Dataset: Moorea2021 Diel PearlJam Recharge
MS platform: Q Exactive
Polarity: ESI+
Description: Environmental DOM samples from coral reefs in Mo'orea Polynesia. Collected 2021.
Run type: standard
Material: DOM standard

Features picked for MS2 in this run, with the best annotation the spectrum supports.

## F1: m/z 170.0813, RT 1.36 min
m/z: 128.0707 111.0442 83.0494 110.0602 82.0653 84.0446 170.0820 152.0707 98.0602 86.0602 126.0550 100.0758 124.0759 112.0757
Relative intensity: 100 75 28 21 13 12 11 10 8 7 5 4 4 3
Composition C8H12NO3+; not identified further. Possibly formed in the source.
Annotated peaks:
  m/z 170.0820 C8H12NO3+ precursor
  m/z 152.0707 C8H10NO2+ (H2O lost)
  m/z 128.0707 C6H10NO2+ (C2H2O lost)
  m/z 126.0550 C6H8NO2+ (C2H4O lost)
  m/z 111.0442 C6H7O2+ (C2H5NO lost)
  m/z 110.0602 C6H8NO+ (C2H4O2 lost)
  m/z 98.0602 C5H8NO+ (C3H4O2 lost)
  m/z 86.0602 C4H8NO+ (C4H4O2 lost)
  m/z 84.0446 C4H6NO+ (C4H6O2 lost)
  m/z 83.0494 C5H7O+ (C3H5NO2 lost)
  m/z 82.0653 C5H8N+ (C3H4O3 lost)

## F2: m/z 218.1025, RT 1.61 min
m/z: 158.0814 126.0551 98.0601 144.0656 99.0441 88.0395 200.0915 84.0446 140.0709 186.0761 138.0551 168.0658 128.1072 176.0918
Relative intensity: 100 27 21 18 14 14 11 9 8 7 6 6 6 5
Composition C9H16NO5+; not identified further.
Annotated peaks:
  m/z 200.0915 C9H14NO4+ (H2O lost)
  m/z 186.0761 C8H12NO4+ (CH4O lost)
  m/z 176.0918 C7H14NO4+ (C2H2O lost)
  m/z 168.0658 C8H10NO3+ (CH6O2 lost)
  m/z 158.0814 C7H12NO3+ (C2H4O2 lost)
  m/z 144.0656 C6H10NO3+ (C3H6O2 lost)
  m/z 140.0709 C7H10NO2+ (C2H6O3 lost)
  m/z 138.0551 C7H8NO2+ (C2H8O3 lost)
  m/z 128.1072 C7H14NO+ (C2H2O4 lost)
  m/z 126.0551 C6H8NO2+ (C3H8O3 lost)
  m/z 99.0441 C5H7O2+ (C4H9NO3 lost)
  m/z 98.0601 C5H8NO+ (C4H8O4 lost)
  m/z 88.0395 C3H6NO2+ (C6H10O3 lost)
  m/z 84.0446 C4H6NO+ (C5H10O4 lost)

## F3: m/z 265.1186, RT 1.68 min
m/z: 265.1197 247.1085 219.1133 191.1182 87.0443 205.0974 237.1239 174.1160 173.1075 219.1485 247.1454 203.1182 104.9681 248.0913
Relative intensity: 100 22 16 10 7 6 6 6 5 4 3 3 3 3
Composition C13H17N2O4+; not identified further.
Annotated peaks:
  m/z 265.1197 C13H17N2O4+ precursor
  m/z 248.0913 C13H14NO4+ (NH3 lost)
  m/z 247.1085 C13H15N2O3+ (H2O lost)
  m/z 237.1239 C12H17N2O3+ (CO lost)
  m/z 219.1133 C12H15N2O2+ (CH2O2 lost)
  m/z 205.0974 C11H13N2O2+ (C2H4O2 lost)
  m/z 203.1182 C12H15N2O+ (CH2O3 lost)
  m/z 191.1182 C11H15N2O+ (C2H2O3 lost)
  m/z 174.1160 C11H14N2+•
  m/z 173.1075 C11H13N2+ (C2H4O4 lost)
  m/z 87.0443 C4H7O2+ (C9H10N2O2 lost)
